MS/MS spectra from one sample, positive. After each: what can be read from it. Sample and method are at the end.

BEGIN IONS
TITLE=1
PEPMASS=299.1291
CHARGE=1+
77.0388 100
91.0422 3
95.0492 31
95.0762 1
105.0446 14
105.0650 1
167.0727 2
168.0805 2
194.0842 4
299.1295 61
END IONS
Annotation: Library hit: Triphenyltetrazolium; C19H15N4; [M]+; c1ccc(-c2nn(-c3ccccc3)[n+](-c3ccccc3)n2)cc1. (Azoles). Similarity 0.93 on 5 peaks. Elutes at 7.4 min.
Peaks:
- m/z 77.0388 C6H5+ phenyl
- m/z 105.0446 C6H5N2+
- m/z 299.1295 C19H15N4+ (precursor)

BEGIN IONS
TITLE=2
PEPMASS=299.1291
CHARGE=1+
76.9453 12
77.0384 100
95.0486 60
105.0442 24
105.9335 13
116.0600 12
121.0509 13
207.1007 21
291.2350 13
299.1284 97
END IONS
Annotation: Composition C19H15N4+; not identified further. Class: Azoles. (p = 1.00). Elutes at 8.7 min.
Peaks:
- m/z 77.0384 C6H5+
- m/z 95.0486 C4H5N3+•
- m/z 105.0442 C6H5N2+
- m/z 121.0509 C5H5N4+
- m/z 299.1284 C19H15N4+ (precursor)

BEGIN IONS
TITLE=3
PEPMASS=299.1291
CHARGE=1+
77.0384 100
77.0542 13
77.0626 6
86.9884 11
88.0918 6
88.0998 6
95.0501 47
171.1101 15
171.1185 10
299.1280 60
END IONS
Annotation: Composition C19H15N4+; not identified further. Class: Azoles. (p = 1.00). Elutes at 9.8 min.
Peaks:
- m/z 77.0384 C6H5+
- m/z 299.1280 C19H15N4+ (precursor)

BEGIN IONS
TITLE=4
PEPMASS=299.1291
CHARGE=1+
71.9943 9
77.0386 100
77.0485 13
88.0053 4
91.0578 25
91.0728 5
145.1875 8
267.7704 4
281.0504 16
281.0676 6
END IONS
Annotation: [M]+ of C19H15N4: Triphenyltetrazolium, c1ccc(-c2nn(-c3ccccc3)[n+](-c3ccccc3)n2)cc1. (p = 1.00). Elutes at 13.1 min.
Peaks:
- m/z 77.0386 C6H5+ phenyl
Ranked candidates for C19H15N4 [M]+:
- Triphenyltetrazolium, c1ccc(-c2nn(-c3ccccc3)[n+](-c3ccccc3)n2)cc1: 1.00
- other: 0.00

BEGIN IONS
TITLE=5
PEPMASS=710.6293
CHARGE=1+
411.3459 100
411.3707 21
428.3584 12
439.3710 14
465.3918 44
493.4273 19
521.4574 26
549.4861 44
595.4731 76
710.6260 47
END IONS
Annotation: Composition C43H84NO6+; not identified further. Class: Glycerolipids. (p = 0.97). Elutes at 15.8 min.
Peaks:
- m/z 411.3459 C25H47O4+
- m/z 465.3918 C29H53O4+
- m/z 493.4273 C31H57O4+
- m/z 521.4574 C33H61O4+
- m/z 549.4861 C35H65O4+
- m/z 710.6260 C43H84NO6+ (precursor)

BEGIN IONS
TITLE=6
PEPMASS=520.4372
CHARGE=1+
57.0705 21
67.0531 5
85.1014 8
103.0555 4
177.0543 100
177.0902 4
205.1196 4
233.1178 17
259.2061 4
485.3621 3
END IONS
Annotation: Ion C32H58NO4+, likely [M+NH4]+ of C32H54O4; structure open. (p = 0.94). Elutes at 16.2 min.
Peaks:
- m/z 57.0705 C4H9+
- m/z 85.1014 C6H13+
- m/z 177.0543 C10H9O3+
- m/z 177.0902 C11H13O2+
- m/z 233.1178 C14H17O3+

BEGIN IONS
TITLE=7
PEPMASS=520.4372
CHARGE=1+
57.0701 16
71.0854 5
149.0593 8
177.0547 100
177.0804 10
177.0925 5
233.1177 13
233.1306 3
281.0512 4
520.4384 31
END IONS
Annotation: Ion C32H58NO4+, likely [M+NH4]+ of C32H54O4; structure open. (p = 0.98). Elutes at 16.6 min.
Peaks:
- m/z 57.0701 C4H9+
- m/z 71.0854 C5H11+
- m/z 149.0593 C9H9O2+
- m/z 177.0547 C10H9O3+
- m/z 233.1177 C14H17O3+
- m/z 520.4384 C32H58NO4+ (precursor)

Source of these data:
Source: Bacillus subtilis
MS platform: 6545 Q-TOF LC/MS
Preparation in this study: Culture extracts analysed by LC-MS/MS on an Agilent 6545 Q-TOF.
Strain: NCIB 3610
Dataset: Bacillus subtilis 3610 TTC induction preliminary results v1
Accession: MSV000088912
